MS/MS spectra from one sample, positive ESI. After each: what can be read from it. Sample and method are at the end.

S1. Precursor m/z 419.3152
81.0700 (22), 95.0856 (43, C7H11+), 107.0855 (19, C8H11+), 109.1012 (24, C8H13+), 113.0960 (18), 121.1012 (19), 145.1012 (19, C11H13+), 147.1169 (19, C11H15+), 213.1638 (29, C16H21+), 231.1745 (21), 257.1899 (19, C18H25O+), 365.2840 (55, C26H37O+), 383.2939 (100, C26H39O2+), 401.3039 (25, C26H41O3+)
Assignment: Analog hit: 5beta-Bufol | CC(CCCC(C)(O)CO)C1CCC2C3C(O)CC4CC(O)CCC4(C)C3CC(O)C12C | [M+H-2H2O]+ | delta +1.9793 | +O -CH2. Ion formula C26H43O4+. The link is tentative. Retention 275 s.

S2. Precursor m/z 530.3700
67.0546 (45, C5H7+), 81.0701 (95, C6H9+), 83.0857 (42, C6H11+), 93.0700 (51, C7H9+), 95.0856 (100, C7H11+), 107.0856 (71, C8H11+), 109.1013 (44, C8H13+), 119.0857 (45, C9H11+), 121.1014 (49), 123.0805 (42, C8H11O+), 125.0962 (55, C8H13O+), 133.1015 (42), 135.0804 (45, C9H11O+), 219.1384 (50, C14H19O2+)
Assignment: Tentative composition C28H52NO8+. Retention 279 s.

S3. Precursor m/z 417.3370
81.0701 (74, C6H9+), 85.0649 (36, C5H9O+), 95.0856 (70, C7H11+), 107.0856 (42, C8H11+), 109.1013 (77, C8H13+), 121.1012 (45), 135.1168 (41), 147.1168 (50, C11H15+), 161.1326 (37, C12H17+), 357.2791 (74), 358.2822 (42), 381.3157 (100, C27H41O+), 399.3265 (53, C27H43O2+), 417.3396 (47, C27H45O3+ (precursor))
Assignment: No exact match. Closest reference: a known compound, CC(C)CCCC(C)C1CCC2C3CC4OC45CC(O)CCC5(C)C3CCC12C ([M+H]+ 403.3571), shifted by +13.9793 (+O -H2). That gives C27H44O3 ([M+H]+). Treat the relationship as a lead only. Retention 278 s.

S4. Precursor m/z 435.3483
81.0700 (37, C6H9+), 95.0855 (34, C7H11+), 107.0855 (22, C8H11+), 109.1011 (48, C8H13+), 121.1011 (23), 125.0960 (35, C8H13O+), 145.1011 (20, C11H13+), 147.1167 (20, C11H15+), 215.1794 (28, C16H23+), 255.2104 (23), 363.3047 (20, C27H39+), 381.3155 (68, C27H41O+), 399.3268 (61, C27H43O2+), 417.3367 (100, C27H45O3+)
Assignment: Ion formula C27H47O4+; adduct and structure open. Class: Steroids and steroid derivatives. Retention 280 s.

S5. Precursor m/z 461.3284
67.0546 (43, C5H7+), 69.0702 (47, C5H9+), 81.0701 (100, C6H9+), 93.0700 (48, C7H9+), 95.0856 (87, C7H11+), 99.0805 (47), 107.0856 (52, C8H11+), 109.1012 (47, C8H13+), 119.0855 (38, C9H11+), 121.1012 (49), 125.0961 (44, C8H13O+), 133.1012 (45), 149.0962 (69, C10H13O+), 443.3163 (37)
Assignment: Level 3: related to the [M+H-H2O]+ ion of alisol A 24-acetate, CC(=O)OC(C(O)CC(C)C1=C2CC(O)C3C4(C)CCC(=O)C(C)(C)C4CCC3(C)C2(C)CC1)C(C)(C)O, with -C4H6 (-54.0470 Da). Ion formula C28H45O5+. The scaffold is a hypothesis. Retention 277 s.

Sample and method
Source: Homo sapiens
Acquired on: Q Exactive
Preparation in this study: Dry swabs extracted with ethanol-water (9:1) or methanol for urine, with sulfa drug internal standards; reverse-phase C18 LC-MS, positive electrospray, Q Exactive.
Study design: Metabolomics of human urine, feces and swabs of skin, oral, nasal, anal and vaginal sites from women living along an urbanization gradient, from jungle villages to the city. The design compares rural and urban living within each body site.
Run details: method: C18 positive ESI, Q Exactive; material: feces; extract: ethanol-water (9:1); clinical group: healthy
Data set: Amerindians UrbanizationGradient
Accession: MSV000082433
